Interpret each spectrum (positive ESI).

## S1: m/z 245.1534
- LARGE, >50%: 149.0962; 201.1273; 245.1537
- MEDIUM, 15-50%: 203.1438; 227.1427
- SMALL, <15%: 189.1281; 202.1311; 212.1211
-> The ion is C16H21O2+. Retention 297 s.
Assigned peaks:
- 149.0962: C10H13O+ (C6H8O lost)
- 189.1281: C13H17O+ (C3H4O lost)
- 201.1273: C14H17O+ (C2H4O lost)
- 203.1438: C14H19O+ (C2H2O lost)
- 227.1427: C16H19O+ (H2O lost)
- 245.1537: C16H21O2+ (precursor)

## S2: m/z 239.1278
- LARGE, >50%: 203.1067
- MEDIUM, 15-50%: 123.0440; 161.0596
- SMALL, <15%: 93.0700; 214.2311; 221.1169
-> C13H19O4+; most likely C13H18O4 as [M+H]+. No structure assigned. Retention 222 s.
Assigned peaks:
- 93.0700: C7H9+
- 123.0440: C7H7O2+
- 161.0596: C10H9O2+ (C3H10O2 lost)
- 203.1067: C13H15O2+ (2 H2O lost)
- 221.1169: C13H17O3+ (H2O lost)
Possible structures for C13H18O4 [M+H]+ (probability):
- 19% 7-(3,5-dihydroxyphenyl)heptanoic acid, O=C(O)CCCCCCc1cc(O)cc(O)c1 (in silico)
- 81% other

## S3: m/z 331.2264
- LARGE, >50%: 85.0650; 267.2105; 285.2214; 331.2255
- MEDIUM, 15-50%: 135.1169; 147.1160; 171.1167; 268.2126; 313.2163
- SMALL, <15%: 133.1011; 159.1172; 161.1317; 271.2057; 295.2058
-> The ion is C21H31O3+. Retention 291 s.
Assigned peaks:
- 85.0650: C5H9O+
- 133.1011: C10H13+
- 135.1169: C10H15+
- 147.1160: C11H15+
- 159.1172: C12H15+
- 161.1317: C12H17+
- 171.1167: C13H15+
- 267.2105: C20H27+ (CH2O2 + H2O lost)
- 271.2057: C19H27O+ (C2H4O2 lost)
- 285.2214: C20H29O+ (CH2O2 lost)
- 295.2058: C21H27O+ (2 H2O lost)
- 313.2163: C21H29O2+ (H2O lost)
- 331.2255: C21H31O3+ (precursor)

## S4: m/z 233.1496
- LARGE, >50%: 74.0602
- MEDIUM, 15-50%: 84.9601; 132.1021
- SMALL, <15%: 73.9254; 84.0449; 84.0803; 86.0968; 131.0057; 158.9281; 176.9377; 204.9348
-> C10H21N2O4+; most likely C10H20N2O4 as [M+H]+. No structure assigned. Likely class: Carboxylic acids and derivatives. Retention 35 s.
Assigned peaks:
- 74.0602: C3H8NO+
- 84.0449: C4H6NO+
- 84.0803: C5H10N+
- 86.0968: C5H12N+
- 132.1021: C6H14NO2+
Possible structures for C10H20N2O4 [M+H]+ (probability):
- 17% Threonylleucine, CC(C)CC(NC(=O)C(N)C(C)O)C(=O)O
- 8% Thr-Ile, CCC(C)C(NC(=O)C(N)C(C)O)C(=O)O
- 75% other

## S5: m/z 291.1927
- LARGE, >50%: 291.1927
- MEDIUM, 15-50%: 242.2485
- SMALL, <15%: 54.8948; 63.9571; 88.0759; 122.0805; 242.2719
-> No confident match or formula. Retention 312 s.

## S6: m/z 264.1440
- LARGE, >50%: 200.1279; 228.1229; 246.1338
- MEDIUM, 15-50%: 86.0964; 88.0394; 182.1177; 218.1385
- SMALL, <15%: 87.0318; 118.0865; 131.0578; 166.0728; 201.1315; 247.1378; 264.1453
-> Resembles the [M+H]+ spectrum of a known compound (CC(C)(C)C(N)C(=O)OCC(=O)C(O)C(O)C(O)CO, m/z 294.1547); the precursor differs by -CH2O. So [M+H]+ of C11H21NO6. The link is tentative. Retention 24 s.
Assigned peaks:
- 86.0964: C5H12N+
- 182.1177: C10H16NO2+ (CH6O4 lost)
- 200.1279: C10H18NO3+ (CH2O2 + H2O lost)
- 218.1385: C10H20NO4+ (CH2O2 lost)
- 228.1229: C11H18NO4+ (2 H2O lost)
- 246.1338: C11H20NO5+ (H2O lost)
- 264.1453: C11H22NO6+ (precursor)

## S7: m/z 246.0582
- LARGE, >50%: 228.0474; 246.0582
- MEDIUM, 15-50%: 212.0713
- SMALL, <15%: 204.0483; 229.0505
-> C13H12NO2S+; most likely C13H11NO2S as [M+H]+. No structure assigned. Retention 234 s.
Assigned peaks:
- 204.0483: C11H10NOS+ (C2H2O lost)
- 212.0713: C13H10NO2+ (H2S lost)
- 228.0474: C13H10NOS+ (H2O lost)
- 246.0582: C13H12NO2S+ (precursor)

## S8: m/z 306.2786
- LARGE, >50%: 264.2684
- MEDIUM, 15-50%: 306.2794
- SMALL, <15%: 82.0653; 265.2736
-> Ion formula probably C20H36NO+. Retention 408 s.
Assigned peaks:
- 264.2684: C18H34N+ (C2H2O lost)
- 306.2794: C20H36NO+ (precursor)

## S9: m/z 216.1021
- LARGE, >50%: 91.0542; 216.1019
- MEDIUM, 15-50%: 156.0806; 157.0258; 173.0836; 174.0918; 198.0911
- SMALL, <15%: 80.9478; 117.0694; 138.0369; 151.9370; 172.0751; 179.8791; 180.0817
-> The ion is C13H14NO2+. Retention 209 s.
Assigned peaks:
- 91.0542: C7H7+
- 117.0694: C9H9+ (C4H5NO2 lost)
- 156.0806: C11H10N+ (C2H4O2 lost)
- 172.0751: C11H10NO+ (C2H4O lost)
- 173.0836: C11H11NO+•
- 174.0918: C11H12NO+ (C2H2O lost)
- 180.0817: C13H10N+ (2 H2O lost)
- 198.0911: C13H12NO+ (H2O lost)
- 216.1019: C13H14NO2+ (precursor)

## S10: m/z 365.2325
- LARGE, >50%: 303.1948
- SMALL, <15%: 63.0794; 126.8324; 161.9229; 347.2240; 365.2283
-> The ion is C21H33O5+. Retention 269 s.
Assigned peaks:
- 303.1948: C19H27O3+ (C2H6O2 lost)
- 365.2283: C21H33O5+ (precursor)
Possible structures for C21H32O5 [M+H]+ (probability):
- 33% CC(O)C1CCC2(O)C3=CC(=O)C4CC(O)C(O)CC4(C)C3CCC12C
- 8% CC1(CCC2(C)C3=CCCC(C)(C=O)C3CCC23OCCO3)OCCO1
- 3% CC1(C2CCC3(C)C(CCC34OCCO4)C2CO)CC2CCC1C(=O)O2
- 56% other

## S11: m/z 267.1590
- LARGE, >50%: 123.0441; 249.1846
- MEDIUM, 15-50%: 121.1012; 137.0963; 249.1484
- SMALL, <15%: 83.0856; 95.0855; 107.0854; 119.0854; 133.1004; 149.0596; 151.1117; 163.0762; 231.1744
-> C15H23O4+; most likely C15H22O4 as [M+H]+. No structure assigned. Retention 267 s.
Assigned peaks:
- 83.0856: C6H11+
- 95.0855: C7H11+
- 107.0854: C8H11+
- 119.0854: C9H11+
- 121.1012: C9H13+
- 123.0441: C7H7O2+
- 133.1004: C10H13+
- 137.0963: C9H13O+
- 149.0596: C9H9O2+
- 151.1117: C10H15O+
- 163.0762: C10H11O2+
- 249.1484: C15H21O3+ (H2O lost)
Possible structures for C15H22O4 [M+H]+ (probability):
- 22% O=C(O)CCCCCCCCc1ccc(O)c(O)c1
- 3% O=C(O)CCCCCCCCc1cc(O)cc(O)c1 (in silico)
- 75% other

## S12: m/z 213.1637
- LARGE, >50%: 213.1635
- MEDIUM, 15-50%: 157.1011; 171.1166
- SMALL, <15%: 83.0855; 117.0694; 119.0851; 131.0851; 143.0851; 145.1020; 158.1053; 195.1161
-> The ion is C16H21+. Retention 270 s.
Assigned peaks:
- 83.0855: C6H11+
- 117.0694: C9H9+ (C7H12 lost)
- 119.0851: C9H11+ (C7H10 lost)
- 131.0851: C10H11+ (C6H10 lost)
- 143.0851: C11H11+ (C5H10 lost)
- 145.1020: C11H13+ (C5H8 lost)
- 157.1011: C12H13+ (C4H8 lost)
- 171.1166: C13H15+ (C3H6 lost)
- 213.1635: C16H21+ (precursor)

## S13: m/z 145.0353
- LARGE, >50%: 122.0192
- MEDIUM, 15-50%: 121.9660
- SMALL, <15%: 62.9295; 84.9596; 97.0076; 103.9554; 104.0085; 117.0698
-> Unknown. Retention 188 s.

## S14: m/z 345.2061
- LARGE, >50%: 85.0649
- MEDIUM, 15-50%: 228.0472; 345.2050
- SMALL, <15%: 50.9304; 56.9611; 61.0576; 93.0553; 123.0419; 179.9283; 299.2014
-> The ion is C21H29O4+. Retention 267 s.
Assigned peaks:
- 85.0649: C5H9O+
- 299.2014: C20H27O2+ (CH2O2 lost)
- 345.2050: C21H29O4+ (precursor)
Possible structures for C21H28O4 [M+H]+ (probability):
- 12% CC(=O)C1CCC2C3CCC45OC4C(=O)CCC5(C)C3C(=O)CC12C
- 88% other

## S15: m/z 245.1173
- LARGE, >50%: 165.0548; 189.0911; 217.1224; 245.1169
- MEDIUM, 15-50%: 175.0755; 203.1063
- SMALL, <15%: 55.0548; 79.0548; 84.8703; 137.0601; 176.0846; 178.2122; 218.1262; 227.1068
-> The ion is C15H17O3+. Retention 213 s.
Assigned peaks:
- 55.0548: C4H7+
- 79.0548: C6H7+
- 137.0601: C8H9O2+
- 165.0548: C9H9O3+ (C6H8 lost)
- 175.0755: C11H11O2+ (C4H6O lost)
- 189.0911: C12H13O2+ (C3H4O lost)
- 203.1063: C13H15O2+ (C2H2O lost)
- 217.1224: C14H17O2+ (CO lost)
- 227.1068: C15H15O2+ (H2O lost)
- 245.1169: C15H17O3+ (precursor)

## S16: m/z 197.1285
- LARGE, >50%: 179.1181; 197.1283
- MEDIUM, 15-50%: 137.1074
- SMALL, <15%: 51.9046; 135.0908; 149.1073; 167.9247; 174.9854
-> The ion is C10H17N2O2+. Retention 121 s.
Assigned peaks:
- 135.0908: C8H11N2+ (C2H6O2 lost)
- 137.1074: C8H13N2+ (C2H4O2 lost)
- 149.1073: C9H13N2+ (CH4O2 lost)
- 179.1181: C10H15N2O+ (H2O lost)
- 197.1283: C10H17N2O2+ (precursor)

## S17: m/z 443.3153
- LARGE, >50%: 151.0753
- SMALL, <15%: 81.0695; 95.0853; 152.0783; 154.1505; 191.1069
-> The ion is C28H43O4+. Retention 455 s.
Assigned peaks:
- 81.0695: C6H9+
- 95.0853: C7H11+
- 151.0753: C9H11O2+
- 191.1069: C12H15O2+

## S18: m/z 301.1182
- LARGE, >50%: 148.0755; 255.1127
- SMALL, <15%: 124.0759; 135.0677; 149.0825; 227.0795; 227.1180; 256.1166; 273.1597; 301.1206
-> C16H17N2O4+; most likely C16H16N2O4 as [M+H]+. No structure assigned. Retention 210 s.
Assigned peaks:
- 124.0759: C7H10NO+
- 148.0755: C9H10NO+
- 227.1180: C14H15N2O+ (C2H2O3 lost)
- 255.1127: C15H15N2O2+ (CH2O2 lost)
- 301.1206: C16H17N2O4+ (precursor)

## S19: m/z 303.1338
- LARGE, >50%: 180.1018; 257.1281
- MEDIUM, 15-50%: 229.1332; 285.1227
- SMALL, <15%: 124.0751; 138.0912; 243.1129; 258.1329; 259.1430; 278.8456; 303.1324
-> C16H19N2O4+; most likely C16H18N2O4 as [M+H]+. No structure assigned. Retention 214 s.
Assigned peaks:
- 124.0751: C7H10NO+
- 138.0912: C8H12NO+
- 180.1018: C10H14NO2+
- 229.1332: C14H17N2O+ (C2H2O3 lost)
- 243.1129: C14H15N2O2+ (C2H4O2 lost)
- 257.1281: C15H17N2O2+ (CH2O2 lost)
- 285.1227: C16H17N2O3+ (H2O lost)
- 303.1324: C16H19N2O4+ (precursor)
Possible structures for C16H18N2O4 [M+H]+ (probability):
- 17% C=CC1=C(C)C(=CC2=C(C)C(CCC(=O)O)C(=O)N2)NC1=O
- 83% other

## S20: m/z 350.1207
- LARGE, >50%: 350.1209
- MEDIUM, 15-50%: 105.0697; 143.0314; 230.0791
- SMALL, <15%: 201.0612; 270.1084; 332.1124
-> C15H21NNaO7+; most likely C15H21NO7 as [M+Na]+. No structure assigned. Retention 29 s.
Assigned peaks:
- 105.0697: C8H9+
- 143.0314: C4H8NaO4+
- 230.0791: C11H13NNaO3+
- 350.1209: C15H21NNaO7+ (precursor)

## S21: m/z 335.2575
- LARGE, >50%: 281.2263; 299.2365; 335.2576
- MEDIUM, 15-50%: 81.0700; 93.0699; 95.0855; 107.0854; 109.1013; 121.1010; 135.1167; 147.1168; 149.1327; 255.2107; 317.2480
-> C21H34O3, [M+H]+: 11-Keto-pregnanediol or an isomer (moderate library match). CC(O)C1CCC2C3CCC4CC(O)CCC4(C)C3C(=O)CC12C. Retention 309 s.
Assigned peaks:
- 95.0855: C7H11+
- 107.0854: C8H11+
- 109.1013: C8H13+
- 121.1010: C9H13+
- 135.1167: C10H15+
- 147.1168: C11H15+
- 149.1327: C11H17+
- 255.2107: C19H27+ (C2H8O3 lost)
- 281.2263: C21H29+ (3 H2O lost)
- 299.2365: C21H31O+ (2 H2O lost)
- 317.2480: C21H33O2+ (H2O lost)
- 335.2576: C21H35O3+ (precursor)

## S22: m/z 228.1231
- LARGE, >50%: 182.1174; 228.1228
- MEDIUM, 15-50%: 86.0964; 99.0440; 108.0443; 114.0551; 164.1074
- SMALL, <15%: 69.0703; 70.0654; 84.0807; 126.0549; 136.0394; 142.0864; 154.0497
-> The ion is C11H18NO4+. Likely class: Carboxylic acids and derivatives. Retention 24 s.
Assigned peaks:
- 69.0703: C5H9+
- 70.0654: C4H8N+
- 84.0807: C5H10N+
- 86.0964: C5H12N+
- 99.0440: C5H7O2+
- 108.0443: C6H6NO+
- 114.0551: C5H8NO2+
- 126.0549: C6H8NO2+
- 142.0864: C7H12NO2+ (C4H6O2 lost)
- 154.0497: C7H8NO3+ (C4H10O lost)
- 164.1074: C10H14NO+ (CH2O2 + H2O lost)
- 182.1174: C10H16NO2+ (CH2O2 lost)
- 228.1228: C11H18NO4+ (precursor)

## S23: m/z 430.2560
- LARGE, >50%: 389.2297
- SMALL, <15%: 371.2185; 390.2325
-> The ion is C23H37NNaO5+. Another ion of the same compound would help confirm this. Retention 200 s.
Assigned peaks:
- 371.2185: C21H32NaO4+ (C2H5NO lost)
- 389.2297: C21H34NaO5+ (C2H3N lost)

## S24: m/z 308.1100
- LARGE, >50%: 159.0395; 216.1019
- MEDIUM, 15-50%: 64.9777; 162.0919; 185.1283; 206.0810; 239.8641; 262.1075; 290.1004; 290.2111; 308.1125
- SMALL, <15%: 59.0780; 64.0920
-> No annotation. Retention 237 s.

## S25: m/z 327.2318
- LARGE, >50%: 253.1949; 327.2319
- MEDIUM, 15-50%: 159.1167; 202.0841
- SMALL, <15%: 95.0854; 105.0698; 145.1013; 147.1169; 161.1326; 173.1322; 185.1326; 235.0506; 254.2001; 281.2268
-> The ion is C22H31O2+. Likely class: Steroids and steroid derivatives. Retention 241 s.
Assigned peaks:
- 95.0854: C7H11+
- 105.0698: C8H9+
- 145.1013: C11H13+
- 147.1169: C11H15+
- 159.1167: C12H15+
- 161.1326: C12H17+
- 173.1322: C13H17+
- 185.1326: C14H17+
- 253.1949: C19H25+ (C3H6O2 lost)
- 281.2268: C21H29+ (CH2O2 lost)
- 327.2319: C22H31O2+ (precursor)

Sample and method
Species: Rattus
Acquired on: Q Exactive
Preparation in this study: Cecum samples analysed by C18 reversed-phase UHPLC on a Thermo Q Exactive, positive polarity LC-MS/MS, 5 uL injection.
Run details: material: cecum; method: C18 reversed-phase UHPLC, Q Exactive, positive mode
Study: SEED - Rat Cecum
Keywords: SEED, CMI, rat, cecum
